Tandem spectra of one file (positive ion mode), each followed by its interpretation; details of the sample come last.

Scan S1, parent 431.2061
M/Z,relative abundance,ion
81.070,187,C6H9+
93.070,203,C7H9+
95.050,165,C6H7O+
95.086,245,C7H11+
105.070,173,C8H9+
107.086,274,C8H11+
109.065,174,C7H9O+
119.086,240,C9H11+
121.065,186,C8H9O+
121.101,257,
123.081,205,
133.101,229,
135.080,228,
145.101,229,
149.096,200,
157.102,185,
159.116,174,
161.096,207,
171.117,186,C13H15+
173.096,215,
175.111,174,C12H15O+
187.112,176,
203.106,164,C13H15O2+
227.107,185,C15H15O2+
353.175,173,C22H25O4+
413.187,197,
413.242,259,
431.206,1000,precursor
What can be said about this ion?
Ion formula C24H31O7+; adduct and structure open. It comes off at 521 s.

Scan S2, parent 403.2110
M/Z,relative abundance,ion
93.070,191,C7H9+
95.086,255,C7H11+
107.086,341,C8H11+
109.065,233,C7H9O+
109.101,234,C8H13+
119.086,326,C9H11+
121.101,307,
123.080,239,
133.101,267,
135.080,306,
145.101,242,
147.117,191,C11H15+
149.096,253,
157.101,228,
159.081,197,C11H11O+
159.117,220,
161.096,241,
171.117,192,C13H15+
173.096,275,
175.112,231,C12H15O+
187.112,205,
201.128,205,C14H17O+
325.179,223,
339.195,193,C22H27O3+
357.207,237,C22H29O4+
371.185,215,C22H27O5+
385.201,418,C23H29O5+
403.211,1000,precursor
Identity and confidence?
Ion formula C23H31O6+; adduct and structure open. It comes off at 522 s.

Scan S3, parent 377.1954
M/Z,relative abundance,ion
93.070,276,C7H9+
95.086,256,C7H11+
105.070,307,C8H9+
107.086,298,C8H11+
109.101,274,C8H13+
119.086,329,C9H11+
121.101,294,
123.081,275,
133.101,380,
135.080,275,
145.101,302,
159.117,301,
161.096,312,
171.116,266,C13H15+
173.133,281,C13H17+
187.111,266,
257.154,306,C17H21O2+
271.169,258,C18H23O2+
285.148,276,C18H21O3+
299.164,510,C19H23O3+
313.179,265,C20H25O3+
317.175,347,C19H25O4+
327.159,304,C20H23O4+
331.190,276,C20H27O4+
345.169,407,C20H25O5+
359.185,460,C21H27O5+
359.222,289,
377.195,1000,precursor
Annotation?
Ion formula C21H29O6+; adduct and structure open. Class: Prenol lipids. It comes off at 523 s.

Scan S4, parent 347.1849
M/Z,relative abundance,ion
95.086,181,C7H11+
105.070,178,C8H9+
107.086,201,C8H11+
119.086,201,C9H11+
133.101,198,
135.080,192,
149.096,192,
157.101,219,
159.117,172,
171.117,195,C13H15+
199.112,178,C14H15O+
213.127,202,C15H17O+
227.107,230,C15H15O2+
227.143,212,C16H19O+
241.122,176,C16H17O2+
241.158,207,C17H21O+
255.174,203,C18H23O+
269.154,414,C18H21O2+
273.149,180,C17H21O3+
273.185,178,C18H25O2+
283.170,256,C19H23O2+
287.129,222,C17H19O4+
287.165,364,C18H23O3+
301.180,352,C19H25O3+
311.164,176,C20H23O3+
315.159,296,C19H23O4+
329.175,470,C20H25O4+
347.185,1000,precursor
Annotation?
Ion formula C20H27O5+; adduct and structure open. It comes off at 524 s.

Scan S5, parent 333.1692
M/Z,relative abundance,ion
81.070,181,C6H9+
95.086,215,C7H11+
105.070,178,C8H9+
107.086,295,C8H11+
119.086,266,C9H11+
121.101,211,
133.101,207,
145.101,227,
149.096,210,
157.101,225,
159.117,202,
171.116,210,C13H15+
199.112,219,C14H15O+
213.127,291,C15H17O+
227.143,241,C16H19O+
241.123,190,C16H17O2+
245.154,191,C16H21O2+
255.138,283,C17H19O2+
259.134,196,C16H19O3+
269.190,245,
273.149,398,C17H21O3+
287.165,257,C18H23O3+
287.201,303,
297.185,207,
301.144,286,C18H21O4+
315.159,292,C19H23O4+
315.196,398,
333.169,1000,precursor
Best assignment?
Ion formula C19H25O5+; adduct and structure open. It comes off at 524 s.

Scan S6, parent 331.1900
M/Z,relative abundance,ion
95.086,169,C7H11+
107.086,190,C8H11+
119.086,216,C9H11+
123.081,162,
133.101,177,
157.101,174,
159.117,191,
173.096,181,
183.117,169,C14H15+
187.112,169,
197.132,165,C15H17+
211.112,216,C15H15O+
211.148,161,
225.128,228,C16H17O+
229.121,186,
243.138,217,C16H19O2+
253.122,230,C17H17O2+
253.159,182,C18H21O+
267.175,204,C19H23O+
271.133,310,C17H19O3+
271.170,298,C18H23O2+
285.149,180,C18H21O3+
285.185,355,C19H25O2+
299.129,201,
299.165,230,C19H23O3+
313.144,293,
313.180,459,C20H25O3+
331.191,1000,precursor
Best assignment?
Ion formula C20H27O4+; adduct and structure open. It comes off at 524 s.

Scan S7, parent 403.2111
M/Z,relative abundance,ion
81.071,188,C6H9+
93.070,196,C7H9+
95.086,258,C7H11+
105.070,210,C8H9+
107.086,295,C8H11+
109.065,181,C7H9O+
119.086,296,C9H11+
121.101,206,
133.101,249,
135.081,222,
137.096,183,C9H13O+
145.101,245,
147.117,177,C11H15+
149.096,178,
151.075,178,C9H11O2+
157.101,210,
159.117,198,
171.117,197,C13H15+
173.096,197,
187.112,180,
325.142,177,
325.180,201,C21H25O3+
339.195,208,C22H27O3+
343.191,237,C21H27O4+
357.206,203,C22H29O4+
371.191,179,
385.200,386,C23H29O5+
403.211,1000,precursor
Best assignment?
Ion formula C23H31O6+; adduct and structure open. It comes off at 527 s.

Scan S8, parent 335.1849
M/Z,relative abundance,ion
81.070,336,C6H9+
95.086,346,C7H11+
107.086,395,C8H11+
109.065,310,C7H9O+
109.101,357,C8H13+
119.086,388,C9H11+
121.101,399,
133.101,402,
135.080,334,
145.101,387,
159.117,339,
171.117,313,C13H15+
173.096,313,
187.112,390,
197.132,369,C15H17+
201.127,353,C14H17O+
215.107,362,C14H15O2+
215.142,425,
243.138,489,C16H19O2+
257.154,609,C17H21O2+
271.169,375,C18H23O2+
275.164,577,C17H23O3+
285.149,316,C18H21O3+
289.180,431,C18H25O3+
303.159,541,C18H23O4+
317.174,604,C19H25O4+
317.211,353,
335.184,1000,precursor
Which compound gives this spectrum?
Ion formula C19H27O5+; adduct and structure open. It comes off at 528 s.

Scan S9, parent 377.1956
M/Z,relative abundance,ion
95.086,292,C7H11+
107.086,352,C8H11+
109.065,262,C7H9O+
119.086,279,C9H11+
121.101,267,
123.080,298,
133.101,321,
135.080,311,
145.101,277,
149.096,262,
159.117,275,
161.096,282,
173.096,258,
175.112,305,C12H15O+
187.112,289,
215.143,377,C15H19O+
257.154,286,C17H21O2+
271.170,290,C18H23O2+
285.149,260,C18H21O3+
299.165,452,C19H23O3+
299.201,251,C20H27O2+
317.175,316,C19H25O4+
327.159,281,C20H23O4+
331.191,262,C20H27O4+
345.170,363,C20H25O5+
359.185,428,C21H27O5+
359.222,342,
377.195,1000,precursor
What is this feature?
Ion formula C21H29O6+; adduct and structure open. Class: Prenol lipids. It comes off at 529 s.

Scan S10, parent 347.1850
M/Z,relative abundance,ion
93.070,201,C7H9+
95.086,275,C7H11+
105.070,205,C8H9+
107.086,269,C8H11+
109.101,217,C8H13+
119.086,221,C9H11+
121.101,234,
133.101,227,
135.081,252,
145.101,202,
157.101,209,
185.133,217,C14H17+
187.111,212,
199.112,272,C14H15O+
213.128,276,C15H17O+
227.107,220,C15H15O2+
227.143,292,C16H19O+
241.159,209,C17H21O+
255.138,295,C17H19O2+
269.154,401,C18H21O2+
283.169,369,C19H23O2+
287.128,206,C17H19O4+
287.164,365,C18H23O3+
301.180,397,C19H25O3+
315.159,316,C19H23O4+
329.174,508,C20H25O4+
329.212,232,
347.185,1000,precursor
What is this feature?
Ion formula C20H27O5+; adduct and structure open. It comes off at 530 s.

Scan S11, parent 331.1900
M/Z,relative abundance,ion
107.086,182,C8H11+
119.086,198,C9H11+
121.101,190,
133.101,172,
135.080,159,
145.101,200,
157.101,197,
159.117,170,
173.096,167,
183.117,186,C14H15+
211.112,177,C15H15O+
215.106,171,C14H15O2+
225.127,254,C16H17O+
229.122,192,C15H17O2+
243.138,193,C16H19O2+
253.122,234,C17H17O2+
253.159,172,C18H21O+
257.118,171,C16H17O3+
257.154,179,C17H21O2+
267.174,183,
271.133,299,C17H19O3+
271.169,248,C18H23O2+
285.149,219,C18H21O3+
285.185,337,C19H25O2+
299.165,176,C19H23O3+
313.144,201,
313.180,503,C20H25O3+
331.191,1000,precursor
What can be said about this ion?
Ion formula C20H27O4+; adduct and structure open. It comes off at 530 s.

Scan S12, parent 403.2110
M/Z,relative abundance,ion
81.070,210,C6H9+
93.070,209,C7H9+
95.086,211,C7H11+
105.070,185,C8H9+
107.086,296,C8H11+
109.065,189,C7H9O+
109.101,210,C8H13+
119.086,258,C9H11+
121.101,252,
123.081,195,
133.101,261,
135.080,243,
145.101,241,
149.096,271,
159.117,211,
161.096,205,
171.117,184,C13H15+
173.096,204,
175.111,197,C12H15O+
177.091,201,C11H13O2+
187.111,189,
325.180,289,C21H25O3+
339.196,178,C22H27O3+
343.191,206,C21H27O4+
357.206,190,C22H29O4+
371.186,291,C22H27O5+
385.201,378,C23H29O5+
403.211,1000,precursor
What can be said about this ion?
Ion formula C23H31O6+; adduct and structure open. It comes off at 533 s.

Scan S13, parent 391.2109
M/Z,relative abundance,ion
93.070,234,C7H9+
95.086,318,C7H11+
107.086,303,C8H11+
109.065,268,C7H9O+
109.102,265,C8H13+
119.086,355,C9H11+
121.101,239,
123.081,252,
133.101,284,
135.080,247,
145.101,253,
149.023,997,C8H5O3+
149.096,255,
159.117,258,
161.096,238,
171.117,244,C13H15+
243.138,231,C16H19O2+
253.158,231,
299.165,277,C19H23O3+
313.180,366,C20H25O3+
327.195,248,C21H27O3+
331.191,258,C20H27O4+
341.175,242,C21H25O4+
345.206,238,C21H29O4+
355.190,242,C22H27O4+
359.185,368,C21H27O5+
373.201,471,C22H29O5+
391.210,1000,precursor
What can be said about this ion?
Ion formula C22H31O6+; adduct and structure open. It comes off at 535 s.

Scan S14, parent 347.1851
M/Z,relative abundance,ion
95.086,216,C7H11+
107.086,241,C8H11+
119.086,231,C9H11+
121.101,196,
133.101,226,
135.081,186,
145.101,212,
149.096,187,
157.101,204,
159.117,188,
171.117,187,C13H15+
185.132,187,C14H17+
199.112,264,C14H15O+
213.127,211,C15H17O+
227.143,237,C16H19O+
241.122,207,C16H17O2+
241.158,315,C17H21O+
255.138,206,C17H19O2+
269.118,186,C17H17O3+
269.154,366,C18H21O2+
273.148,199,C17H21O3+
283.169,267,C19H23O2+
287.164,308,C18H23O3+
301.180,395,C19H25O3+
315.159,285,C19H23O4+
329.174,478,C20H25O4+
329.212,198,
347.184,1000,precursor
Identity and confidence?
Ion formula C20H27O5+; adduct and structure open. It comes off at 536 s.

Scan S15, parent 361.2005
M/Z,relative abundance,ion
95.086,224,C7H11+
107.086,282,C8H11+
119.086,259,C9H11+
121.101,220,
133.101,258,
135.080,249,
145.101,233,
157.101,211,
159.117,215,
171.116,207,C13H15+
213.127,240,C15H17O+
227.107,238,C15H15O2+
241.122,287,C16H17O2+
255.138,338,C17H19O2+
255.173,207,
269.118,219,
269.154,327,C18H21O2+
283.133,292,C18H19O3+
283.169,345,C19H23O2+
287.164,218,C18H23O3+
301.143,289,C18H21O4+
301.180,353,C19H25O3+
311.164,258,C20H23O3+
315.196,259,C20H27O3+
329.175,472,C20H25O4+
343.153,211,
343.190,458,C21H27O4+
361.201,1000,precursor
Which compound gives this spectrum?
Ion formula C21H29O5+; adduct and structure open. It comes off at 538 s.

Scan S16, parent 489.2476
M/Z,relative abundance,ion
81.070,665,C6H9+
93.070,670,C7H9+
95.050,515,C6H7O+
95.086,715,C7H11+
105.070,547,C8H9+
107.086,982,C8H11+
109.065,491,C7H9O+
109.101,680,C8H13+
119.086,845,C9H11+
121.101,1000,
123.081,610,
123.117,492,C9H15+
131.085,479,C10H11+
133.101,819,
135.081,493,
135.117,530,C10H15+
145.102,648,
149.096,658,
157.101,540,
159.117,615,
161.096,737,
163.112,489,C11H15O+
173.095,621,
175.111,674,
187.112,484,
189.090,588,
191.106,511,C12H15O2+
201.127,550,C14H17O+
What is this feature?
Ion formula C27H37O8+; adduct and structure open. It comes off at 540 s.

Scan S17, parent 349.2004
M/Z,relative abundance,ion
95.086,505,C7H11+
107.086,490,C8H11+
119.086,529,C9H11+
121.101,460,
123.080,427,
133.101,513,
145.101,537,
149.096,453,
157.101,460,
159.116,544,
173.096,430,
183.117,408,C14H15+
187.112,439,
201.127,422,C14H17O+
229.123,512,C15H17O2+
229.159,427,C16H21O+
243.138,479,C16H19O2+
271.133,420,C17H19O3+
271.169,835,C18H23O2+
285.185,625,C19H25O2+
289.144,420,C17H21O4+
289.180,551,C18H25O3+
299.164,585,C19H23O3+
303.196,637,C19H27O3+
313.180,413,C20H25O3+
317.175,546,C19H25O4+
331.190,1000,C20H27O4+
349.201,932,precursor
What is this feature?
Ion formula C20H29O5+; adduct and structure open. It comes off at 542 s.

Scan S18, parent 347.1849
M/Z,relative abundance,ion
95.086,203,C7H11+
107.086,266,C8H11+
109.101,208,C8H13+
119.086,238,C9H11+
121.101,204,
133.101,223,
145.101,265,
157.101,240,
159.117,226,
161.096,211,
185.132,203,C14H17+
187.148,240,C14H19+
199.112,211,C14H15O+
213.127,283,C15H17O+
227.107,202,C15H15O2+
227.143,286,C16H19O+
241.123,220,C16H17O2+
241.158,268,
255.138,260,C17H19O2+
269.154,374,C18H21O2+
283.169,245,C19H23O2+
287.164,402,C18H23O3+
297.149,208,C19H21O3+
301.180,387,C19H25O3+
315.159,341,C19H23O4+
329.175,556,C20H25O4+
329.212,288,
347.185,1000,precursor
Best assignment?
Ion formula C20H27O5+; adduct and structure open. It comes off at 543 s.

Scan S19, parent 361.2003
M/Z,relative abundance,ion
93.070,220,C7H9+
105.070,228,C8H9+
107.086,278,C8H11+
119.086,267,C9H11+
123.081,219,
133.101,272,
135.080,226,
145.101,267,
157.101,255,
159.117,260,
161.096,217,
171.117,242,C13H15+
173.132,291,C13H17+
175.111,240,C12H15O+
241.121,269,
241.158,238,
255.138,259,C17H19O2+
269.154,269,C18H21O2+
283.133,257,C18H19O3+
283.169,461,C19H23O2+
301.145,294,C18H21O4+
301.180,355,C19H25O3+
311.164,293,C20H23O3+
315.195,307,C20H27O3+
329.175,365,C20H25O4+
343.154,388,
343.190,404,C21H27O4+
361.200,1000,precursor
Best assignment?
Ion formula C21H29O5+; adduct and structure open. It comes off at 544 s.

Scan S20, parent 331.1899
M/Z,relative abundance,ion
81.070,178,C6H9+
95.086,186,C7H11+
105.070,188,C8H9+
107.086,261,C8H11+
119.086,253,C9H11+
121.101,187,
133.101,189,
135.080,202,
157.101,218,
159.117,222,
183.116,211,C14H15+
197.132,254,C15H17+
211.112,211,C15H15O+
225.128,256,C16H17O+
229.122,245,C15H17O2+
253.122,200,C17H17O2+
253.159,203,C18H21O+
257.153,199,
267.174,247,C19H23O+
271.133,314,C17H19O3+
271.169,311,C18H23O2+
285.149,188,C18H21O3+
285.185,462,C19H25O2+
299.128,177,
299.164,248,C19H23O3+
313.144,254,
313.180,545,C20H25O3+
331.190,1000,precursor
Best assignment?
Ion formula C20H27O4+; adduct and structure open. It comes off at 545 s.

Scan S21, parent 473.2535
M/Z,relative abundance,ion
81.071,660,C6H9+
93.070,625,C7H9+
95.086,814,C7H11+
105.070,621,C8H9+
107.086,1000,C8H11+
109.065,597,C7H9O+
109.102,553,C8H13+
119.086,850,C9H11+
121.101,908,
123.081,610,
131.086,505,C10H11+
133.101,708,
135.080,744,
137.096,497,C9H13O+
145.101,833,
147.080,650,C10H11O+
147.117,505,C11H15+
149.096,695,
151.075,538,C9H11O2+
157.101,541,
159.117,788,
161.096,699,
171.117,563,C13H15+
173.096,715,
175.111,561,C12H15O+
187.112,604,
191.107,482,C12H15O2+
199.112,476,C14H15O+
Best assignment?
Ion formula C27H37O7+; adduct and structure open. It comes off at 546 s.

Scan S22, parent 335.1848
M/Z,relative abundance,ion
81.070,305,C6H9+
95.086,440,C7H11+
107.086,395,C8H11+
109.102,329,C8H13+
119.086,374,C9H11+
121.101,366,
123.081,330,
133.101,410,
145.101,345,
149.096,329,
159.117,358,
173.096,338,
173.132,316,C13H17+
187.112,348,
201.127,329,C14H17O+
215.107,304,C14H15O2+
215.143,383,C15H19O+
229.122,315,C15H17O2+
229.158,341,C16H21O+
243.138,404,C16H19O2+
257.153,617,C17H21O2+
271.170,360,C18H23O2+
275.164,421,C17H23O3+
289.180,342,C18H25O3+
303.159,537,C18H23O4+
317.175,618,C19H25O4+
317.211,368,
335.185,1000,precursor
What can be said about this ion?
Ion formula C19H27O5+; adduct and structure open. It comes off at 546 s.

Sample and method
Source given for the study: environmental samples
Instrument: Q Exactive
Study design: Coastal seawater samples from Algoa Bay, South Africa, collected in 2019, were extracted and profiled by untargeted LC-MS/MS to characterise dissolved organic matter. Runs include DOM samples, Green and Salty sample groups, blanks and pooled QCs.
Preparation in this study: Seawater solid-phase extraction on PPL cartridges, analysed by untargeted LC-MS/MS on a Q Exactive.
Material: coastal sea water DOM
Extract: PPL solid-phase extraction
Dataset: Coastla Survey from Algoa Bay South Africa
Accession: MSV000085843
